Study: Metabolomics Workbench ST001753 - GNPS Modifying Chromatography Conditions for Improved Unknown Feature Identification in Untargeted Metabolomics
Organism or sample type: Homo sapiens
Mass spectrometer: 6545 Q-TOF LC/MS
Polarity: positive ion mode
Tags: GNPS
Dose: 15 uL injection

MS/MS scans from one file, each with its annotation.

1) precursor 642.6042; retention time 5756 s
- minor (<20%): 46.0654 [C2H8N+],57.0699 [C4H9+],71.0858 [C5H11+],81.0694 [C6H9+],83.0852,123.1162,267.2701,313.2718,342.3071,369.3361,608.5676
- major (>20%): 341.3037 [C21H41O3+],607.5653 [C39H75O4+ (loss of H2O + NH3)]
Result: Fragments are those of a diacylglycerol. Mass fits DG 18:0_18:0, C39H76O5, as [M+NH4]+. The spectrum gives chain length, not branching or attachment site.

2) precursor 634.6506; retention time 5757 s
- minor (<20%): 44.0504 [C2H6N+],46.0640,59.0495,69.0686,71.0854,83.0849,97.0999,125.0954,269.3034,286.3090,287.3105,342.0754,349.3438,366.3745,617.6428
- major (>20%): 268.2992 [C18H38N+],616.6372 [C42H82NO+ (loss of H2O)],634.6475 [C42H84NO2+ precursor]
Result: C42H84NO2+; most likely C42H83NO2 as [M+H]+. No structure assigned. (p = 0.97).
Ranked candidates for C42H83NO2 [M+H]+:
- N-[(2S,3R)-3-hydroxyoctadecan-2-yl]tetracos-15-enamide, CCCCCCCCC=CCCCCCCCCCCCCCC(=O)NC(C)C(O)CCCCCCCCCCCCCCC, p=0.30
- CCCCCCCCC=CCCCCCCCCCCCCCC(=O)NCCCCCCCCCCCCCCCCCCO (in silico), p=0.03
- something else, p=0.67

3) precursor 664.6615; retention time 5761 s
- minor (<20%): 264.2681,266.2834 [C18H36N+],279.2858,296.2947 [C19H38NO+],616.6383 [C42H82NO+ (loss of CH4O2)],628.6375 [C43H82NO+ (loss of 2 H2O)],629.6434,647.6518
- major (>20%): 278.2836 [C19H36N+],646.6488 [C43H84NO2+ (loss of H2O)]
Result: C43H86NO3+; most likely C43H85NO3 as [M+H]+. No structure assigned. Likely class: Sphingolipids. (p = 0.96)

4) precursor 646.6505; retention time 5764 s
- minor (<20%): 264.2687 [C18H34N+],266.2843 [C18H36N+],279.2870,296.2943 [C19H38NO+],368.3849,616.6373,628.6340,629.6440
- major (>20%): 278.2841 [C19H36N+],646.6479 [C43H84NO2+ precursor]
Result: C43H84NO2+; most likely C43H85NO3 as [M+H-H2O]+. No structure assigned. Likely class: Sphingolipids. (p = 0.98)

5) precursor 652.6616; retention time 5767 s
- minor (<20%): 60.0445,266.2831 [C18H36N+],302.3032,368.3870,616.6376 [C42H82NO+ (loss of 2 H2O)]
- major (>20%): 284.2952 [C18H38NO+],634.6483 [C42H84NO2+ (loss of H2O)],635.6516,652.6593 [C42H86NO3+ precursor]
Result: C42H85NO3, seen as [M+H]+: Cer 42:0;O2. Belongs to ceramide.

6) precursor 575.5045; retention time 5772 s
- minor (<20%): 57.0703 [C4H9+],67.0541 [C5H7+],71.0858 [C5H11+],81.0698 [C6H9+],83.0858 [C6H11+],85.1015 [C6H13+],93.0701 [C7H9+],95.0852 [C7H11+],97.1021,107.0851 [C8H11+],109.1011 [C8H13+],111.1182,123.1158 [C9H15+],135.1163 [C10H15+],137.1310,239.2359 [C16H31O+],263.2367 [C18H31O+]
- major (>20%): 575.5027 [C37H67O4+ precursor]
Result: C37H67O4+; most likely C37H68O5 as [M+H-H2O]+. No structure assigned. Likely class: Glycerolipids. (p = 0.94)

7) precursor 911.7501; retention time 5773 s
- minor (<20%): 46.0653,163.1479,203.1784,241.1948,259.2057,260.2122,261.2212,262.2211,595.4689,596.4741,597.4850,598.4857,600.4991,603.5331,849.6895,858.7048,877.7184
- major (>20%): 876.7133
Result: Unassigned.

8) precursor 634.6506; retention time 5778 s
- minor (<20%): 44.0499,69.0692,267.2862,285.2979,617.6412
- major (>20%): 266.2841 [C18H36N+],284.2949 [C18H38NO+],368.3886 [C24H50NO+],616.6389 [C42H82NO+ (loss of H2O)],634.6484 [C42H84NO2+ precursor]
Result: Ion formula C42H84NO2+; adduct and structure open. (p = 1.00).
Ranked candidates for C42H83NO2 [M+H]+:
- N-[(E,2S,3R)-3-hydroxyoctadec-4-en-2-yl]tetracosanamide, CCCCCCCCCCCCCC=CC(O)C(C)NC(=O)CCCCCCCCCCCCCCCCCCCCCCC, p=0.30
- something else, p=0.70

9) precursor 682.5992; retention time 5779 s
- minor (<20%): 57.0705 [C4H9+],83.0853 [C6H11+],127.1118 [C8H15O+],265.2531 [C18H33O+],384.3205,411.3440,439.3794,466.3953,495.4403 [C31H59O4+],522.4596,682.5988 [C41H80NO6+ precursor]
- major (>20%): 46.0650,383.3154 [C23H43O4+],409.3304 [C25H45O4+],437.3615 [C27H49O4+],465.3940 [C29H53O4+],493.4234 [C31H57O4+],521.4557 [C33H61O4+]
Result: Ion formula C41H80NO6+; adduct and structure open. Likely class: Glycerolipids. (p = 0.99)

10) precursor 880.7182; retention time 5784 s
- minor (<20%): 86.0972,124.9976,185.0744,283.0167,575.4966,576.4998,621.4771
- major (>20%): 184.0726 [C5H15NO4P+],880.7128 [C52H99NO7P+ precursor]
Result: Lipid: PC O-44:4 (C52H98NO7P, [M+H]+).

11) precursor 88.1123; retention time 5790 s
- minor (<20%): 44.0497 [C2H6N+ (loss of C3H8)],55.9340,55.9580,58.0367,58.0649 [C3H8N+ (loss of C2H6)],59.9301,60.0811 [C3H10N+ (loss of C2H4)]
- major (>20%): 41.0390 [C3H5+ (loss of C2H9N)],43.0546 [C3H7+ (loss of C2H7N)],46.0653 [C2H8N+ (loss of C3H6)],88.1119 [C5H14N+ precursor]
Result: C5H14N+; most likely C5H13N as [M+H]+. No structure assigned. Likely class: Organonitrogen compounds. (p = 0.89).
Ranked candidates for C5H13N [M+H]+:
- N-ethylpropan-1-amine, CCCNCC, p=0.16
- N,N-dimethylpropan-1-amine, CCCN(C)C, p=0.08
- N-ethylpropan-2-amine, CCNC(C)C, p=0.04
- methanidyl-methyl-propan-2-ylazanium, [CH2-][NH+](C)C(C)C, p=0.03
- something else, p=0.69

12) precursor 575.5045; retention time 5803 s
- minor (<20%): 43.0549 [C3H7+],55.0542 [C4H7+],57.0706 [C4H9+],67.0538 [C5H7+],69.0706 [C5H9+],71.0860 [C5H11+],81.0702 [C6H9+],83.0856 [C6H11+],85.1005 [C6H13+],91.0533 [C7H7+],95.0852 [C7H11+],97.1016 [C7H13+],109.1015 [C8H13+],123.1160 [C9H15+],137.1310,239.2355,263.2376
- major (>20%): 575.5020 [C37H67O4+ precursor]
Result: C37H67O4+; most likely C37H68O5 as [M+H-H2O]+. No structure assigned. Likely class: Glycerolipids. (p = 0.93)

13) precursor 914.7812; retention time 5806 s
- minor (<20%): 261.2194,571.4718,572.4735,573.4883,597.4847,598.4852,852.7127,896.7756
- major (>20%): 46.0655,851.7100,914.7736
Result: No confident match or formula.

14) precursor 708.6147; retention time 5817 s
- minor (<20%): 46.0652 [C2H8N+],57.0697 [C4H9+],155.1437 [C10H19O+],263.2363 [C18H31O+],409.3304 [C25H45O4+],412.3468,437.3633,463.3768 [C29H51O4+],465.3918 [C29H53O4+],492.4124,520.4409,521.4519,547.4661,663.4527,708.6058 [C43H82NO6+ precursor]
- major (>20%): 411.3453 [C25H47O4+],491.4083 [C31H55O4+],519.4410 [C33H59O4+]
Result: [M+NH4]+ of TG 40:2, C43H78O6 (rule-based lipid annotation). Only the total of carbons and double bonds is known.

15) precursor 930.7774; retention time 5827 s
- minor (<20%): 602.5222,614.4788 [C38H64NO5+],616.4969,631.4897,795.6517,896.7442 [C57H100O7+•]
- major (>20%): 46.0654,277.2149 [C18H29O2+],491.3720 [C30H51O5+],493.3869 [C30H53O5+],531.4030 [C33H55O5+],533.4191 [C33H57O5+],601.5154,613.4804 [C39H65O5+],615.4981 [C39H67O5+],877.7255 [C57H97O6+ (loss of 2 H2O + NH3)],895.7344,930.7739 [C57H104NO8+ precursor]
Result: Ion formula C57H104NO8+; adduct and structure open. Likely class: Glycerolipids. (p = 0.98)

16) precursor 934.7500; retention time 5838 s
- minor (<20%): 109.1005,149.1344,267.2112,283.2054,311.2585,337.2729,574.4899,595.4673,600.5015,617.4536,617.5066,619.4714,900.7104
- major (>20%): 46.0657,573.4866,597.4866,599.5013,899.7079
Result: Unknown.

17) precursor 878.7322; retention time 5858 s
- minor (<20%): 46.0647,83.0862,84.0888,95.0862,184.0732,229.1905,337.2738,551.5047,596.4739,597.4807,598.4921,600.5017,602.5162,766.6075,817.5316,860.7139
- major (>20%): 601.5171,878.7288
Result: No annotation.

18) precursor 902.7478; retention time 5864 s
- minor (<20%): 46.0654,576.5062,601.5197 [C39H69O4+],603.5347 [C39H71O4+],605.5452,606.4805,626.5229,629.5457,630.4794,632.4952,867.7100
- major (>20%): 293.2108 [C18H29O3+],575.5014 [C37H67O4+],603.4608 [C37H63O6+],605.4759 [C37H65O6+],625.5187 [C41H69O4+],629.4777 [C39H65O6+],631.4922 [C39H67O6+]
Result: Ion formula C55H100NO8+; adduct and structure open. Likely class: Glycerolipids. (p = 0.99)

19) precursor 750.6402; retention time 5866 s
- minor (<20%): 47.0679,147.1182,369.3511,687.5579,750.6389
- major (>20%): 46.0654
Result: Unassigned.

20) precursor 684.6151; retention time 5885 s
- minor (<20%): 57.0705,71.0857,183.1740 [C12H23O+],411.3457,440.3819,468.4128,495.4409
- major (>20%): 439.3776 [C27H51O4+],467.4087 [C29H55O4+]
Result: Level 3: TG 38:0 | C41H78O6 | [M+NH4]+.

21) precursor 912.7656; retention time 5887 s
- minor (<20%): 46.0653,95.0851,241.1944 [C18H25+],259.2051 [C18H27O+],261.2212 [C18H29O+],315.2279,337.2710,573.4891,575.5035,576.4997,577.5071,596.4766,597.4866 [C39H65O4+],599.5005,601.5189 [C39H69O4+]
- major (>20%): 595.4713 [C39H63O4+],877.7242 [C57H97O6+ (loss of H2O + NH3)],878.7253
Result: [M+NH4]+ of C57H98O7. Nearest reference: TG 54:6;O; the fit is partial. Compound class: triacylglycerol.

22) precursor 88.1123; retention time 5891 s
- minor (<20%): 44.0494 [C2H6N+ (loss of C3H8)],45.0335,55.9336,55.9575,58.0652,60.0809,72.9969,88.1124 [C5H14N+ precursor]
- major (>20%): 41.0388 [C3H5+ (loss of C2H9N)],43.0543 [C3H7+ (loss of C2H7N)],46.0654 [C2H8N+ (loss of C3H6)]
Result: Tentative composition C5H14N+. Likely class: Organonitrogen compounds. (p = 0.89)

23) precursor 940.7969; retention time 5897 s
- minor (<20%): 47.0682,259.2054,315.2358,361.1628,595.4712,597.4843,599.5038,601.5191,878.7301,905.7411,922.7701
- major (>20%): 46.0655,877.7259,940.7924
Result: Unknown.

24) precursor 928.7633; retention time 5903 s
- minor (<20%): 46.0652,121.1008 [C9H13+],602.5220,603.5356 [C39H71O4+],630.4786,631.5588,632.4938,651.5371,657.4980,893.7202 [C57H97O7+ (loss of H2O + NH3)],911.7261,911.7992,928.7622 [C57H102NO8+ precursor]
- major (>20%): 293.2101 [C18H29O3+],601.5181 [C39H69O4+],629.4771 [C39H65O6+],629.5481 [C41H73O4+],631.4917 [C39H67O6+]
Result: Ion formula C57H102NO8+; adduct and structure open. Likely class: Glycerolipids. (p = 0.99)

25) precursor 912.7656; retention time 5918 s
- minor (<20%): 46.0657,149.1320 [C11H17+],241.1928,259.2064,315.2318,573.4858,575.5015,595.4683,596.4761,597.4842,598.4929,599.5010 [C39H67O4+],602.5257,621.4846,859.7171 [C57H95O5+ (loss of 2 H2O + NH3)]
- major (>20%): 601.5174 [C39H69O4+],877.7250 [C57H97O6+ (loss of H2O + NH3)],878.7285
Result: Level 3: C57H98O7 | [M+NH4]+ | TG 54:6;O or isomer. (triacylglycerol)

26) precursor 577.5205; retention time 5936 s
- minor (<20%): 57.0697 [C4H9+],67.0547 [C5H7+],69.0697 [C5H9+],71.0852 [C5H11+],81.0701 [C6H9+],83.0853 [C6H11+],95.0857 [C7H11+],97.1010 [C7H13+],109.1016 [C8H13+],110.1044,111.1166 [C8H15+],123.1146,135.1169 [C10H15+],149.1308,163.1475 [C12H19+],239.2377,265.2515 [C18H33O+]
- major (>20%): 577.5178 [C37H69O4+ precursor]
Result: Tentative composition C37H69O4+.

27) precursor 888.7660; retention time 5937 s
- minor (<20%): 243.2112 [C18H27+],261.2208 [C18H29O+],313.2732,317.2487,337.2737,571.4731,573.4865 [C37H65O4+],576.5076,598.4897,599.5038,628.5380,835.7149 [C55H95O5+ (loss of 2 H2O + NH3)]
- major (>20%): 575.5036 [C37H67O4+],597.4869,853.7267 [C55H97O6+ (loss of H2O + NH3)],854.7300
Result: C55H102NO7+; most likely C55H98O7 as [M+NH4]+. No structure assigned. Likely class: Glycerolipids. (p = 0.96)

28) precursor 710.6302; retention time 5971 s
- minor (<20%): 46.0650,57.0692,69.0709,71.0851,74.0958,99.0804 [C6H11O+],111.1177,369.3500 [C27H45+],412.3490,438.3666,439.3752,465.3933 [C29H53O4+],549.4898,578.5217,710.6234 [C43H84NO6+ precursor]
- major (>20%): 411.3461 [C25H47O4+],437.3615 [C27H49O4+],577.5176 [C37H69O4+]
Result: Ion formula C43H84NO6+; adduct and structure open. Likely class: Glycerolipids. (p = 1.00)

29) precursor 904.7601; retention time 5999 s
- minor (<20%): 341.3043 [C21H41O3+],578.5211,602.5165,606.4772,632.4966,869.7258,887.7300,904.7489 [C55H102NO8+ precursor]
- major (>20%): 293.2102 [C18H29O3+],577.5177 [C37H69O4+],605.4761 [C37H65O6+],627.5331 [C41H71O4+],628.5358,631.4924 [C39H67O6+]
Result: Tentative composition C55H102NO8+.
